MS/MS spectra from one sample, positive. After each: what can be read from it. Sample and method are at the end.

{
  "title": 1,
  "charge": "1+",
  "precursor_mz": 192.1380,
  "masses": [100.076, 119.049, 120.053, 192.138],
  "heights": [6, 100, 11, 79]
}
The ion is C12H18NO+. Likely class: Benzene and substituted derivatives. Retention time: 7.9 min.
Peak formulas, by exact mass: 100.076 = C5H10NO+ (loss of C7H8); 119.049 = C8H7O+ (loss of C4H11N); 192.138 = C12H18NO+ precursor

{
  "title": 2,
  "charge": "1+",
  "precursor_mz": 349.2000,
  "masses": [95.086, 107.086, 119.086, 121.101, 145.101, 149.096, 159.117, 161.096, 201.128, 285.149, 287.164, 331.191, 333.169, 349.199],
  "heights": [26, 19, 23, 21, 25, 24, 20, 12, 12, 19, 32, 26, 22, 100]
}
The ion is C20H29O5+. Retention time: 7.9 min.
Peak formulas, by exact mass: 95.086 = C7H11+; 107.086 = C8H11+; 119.086 = C9H11+; 121.101 = C9H13+; 145.101 = C11H13+; 149.096 = C10H13O+; 159.117 = C12H15+ (loss of C8H14O5); 161.096 = C11H13O+ (loss of C9H16O4); 201.128 = C14H17O+ (loss of C6H12O4); 285.149 = C18H21O3+ (loss of C2H8O2); 287.164 = C18H23O3+ (loss of C2H6O2); 331.191 = C20H27O4+ (loss of H2O); 333.169 = C19H25O5+ (loss of CH4); 349.199 = C20H29O5+ precursor

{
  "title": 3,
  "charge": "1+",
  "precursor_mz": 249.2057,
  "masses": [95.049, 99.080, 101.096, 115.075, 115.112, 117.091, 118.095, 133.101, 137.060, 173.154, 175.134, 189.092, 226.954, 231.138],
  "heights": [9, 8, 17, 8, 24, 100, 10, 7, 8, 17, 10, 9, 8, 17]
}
Likely formula C13H28O4 ([M+H]+, ion C13H29O4+). Likely class: Organooxygen compounds. Retention time: 7.8 min.
Peak formulas, by exact mass: 95.049 = C6H7O+ (loss of C7H22O3); 99.080 = C6H11O+ (loss of C7H18O3); 101.096 = C6H13O+ (loss of C7H16O3); 115.075 = C6H11O2+ (loss of C7H18O2); 115.112 = C7H15O+ (loss of C6H14O3); 117.091 = C6H13O2+ (loss of C7H16O2); 133.101 = C10H13+ (loss of C3H16O4); 173.154 = C10H21O2+ (loss of C3H8O2); 175.134 = C9H19O3+ (loss of C4H10O)

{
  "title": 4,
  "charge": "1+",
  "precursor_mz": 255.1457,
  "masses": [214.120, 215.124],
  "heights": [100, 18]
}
Unknown. Retention time: 7.8 min.

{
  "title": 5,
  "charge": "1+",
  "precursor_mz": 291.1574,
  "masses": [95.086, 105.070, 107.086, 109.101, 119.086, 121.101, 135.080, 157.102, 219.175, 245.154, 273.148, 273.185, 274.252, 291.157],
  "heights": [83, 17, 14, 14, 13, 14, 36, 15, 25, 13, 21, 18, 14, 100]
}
The ion is C17H23O4+. Retention time: 7.9 min.
Peak formulas, by exact mass: 95.086 = C7H11+ (loss of C10H12O4); 105.070 = C8H9+ (loss of C9H14O4); 107.086 = C8H11+ (loss of C9H12O4); 109.101 = C8H13+ (loss of C9H10O4); 119.086 = C9H11+ (loss of C8H12O4); 121.101 = C9H13+ (loss of C8H10O4); 135.080 = C9H11O+ (loss of C8H12O3); 157.102 = C12H13+ (loss of C5H10O4); 219.175 = C15H23O+ (loss of C2O3); 245.154 = C16H21O2+ (loss of CH2O2); 273.148 = C17H21O3+ (loss of H2O); 291.157 = C17H23O4+ precursor

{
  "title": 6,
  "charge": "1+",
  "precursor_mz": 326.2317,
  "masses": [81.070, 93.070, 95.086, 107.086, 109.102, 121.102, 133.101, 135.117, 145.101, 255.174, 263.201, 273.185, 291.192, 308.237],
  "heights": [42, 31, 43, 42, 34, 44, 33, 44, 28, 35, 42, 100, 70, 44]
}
The ion is C18H32NO4+. Retention time: 8.1 min.
Peak formulas, by exact mass: 81.070 = C6H9+; 93.070 = C7H9+; 95.086 = C7H11+; 107.086 = C8H11+; 109.102 = C8H13+; 121.102 = C9H13+; 133.101 = C10H13+ (loss of C8H19NO4); 135.117 = C10H15+ (loss of C8H17NO4); 145.101 = C11H13+ (loss of C7H19NO4); 255.174 = C18H23O+ (loss of H9NO3); 263.201 = C17H27O2+ (loss of CH5NO2); 273.185 = C18H25O2+ (loss of 2 H2O + NH3)

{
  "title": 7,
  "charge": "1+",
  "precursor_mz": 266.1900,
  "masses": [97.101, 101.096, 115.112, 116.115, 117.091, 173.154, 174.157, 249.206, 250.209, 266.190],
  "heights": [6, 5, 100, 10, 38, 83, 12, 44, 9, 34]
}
Unassigned. Retention time: 8.0 min.

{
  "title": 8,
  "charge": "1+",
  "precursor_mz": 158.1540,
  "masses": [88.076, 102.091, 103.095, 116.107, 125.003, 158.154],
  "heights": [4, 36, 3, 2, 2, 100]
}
Likely formula C9H19NO ([M+H]+, ion C9H20NO+). Retention time: 8.0 min.
Possible structures for C9H19NO [M+H]+ (probability): N-(2-methylpropyl)pentanamide, CCCCC(=O)NCC(C)C 0.06; N,N-dibutylformamide, CCCCN(C=O)CCCC 0.03; 3-methyl-N-(2-methylpropyl)butanamide, CC(C)CNC(=O)CC(C)C 0.03; none of these 0.88
Peak formulas, by exact mass: 88.076 = C4H10NO+ (loss of C5H10); 102.091 = C5H12NO+ (loss of C4H8); 116.107 = C6H14NO+ (loss of C3H6); 158.154 = C9H20NO+ precursor

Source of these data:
Source given for the study: environmental samples
Acquired on: Q Exactive
Preparation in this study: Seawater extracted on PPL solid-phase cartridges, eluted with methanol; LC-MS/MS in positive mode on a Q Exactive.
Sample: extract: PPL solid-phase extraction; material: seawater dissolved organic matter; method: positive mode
Study: Marine DOM Hawaii K-Bay Survey
Keywords: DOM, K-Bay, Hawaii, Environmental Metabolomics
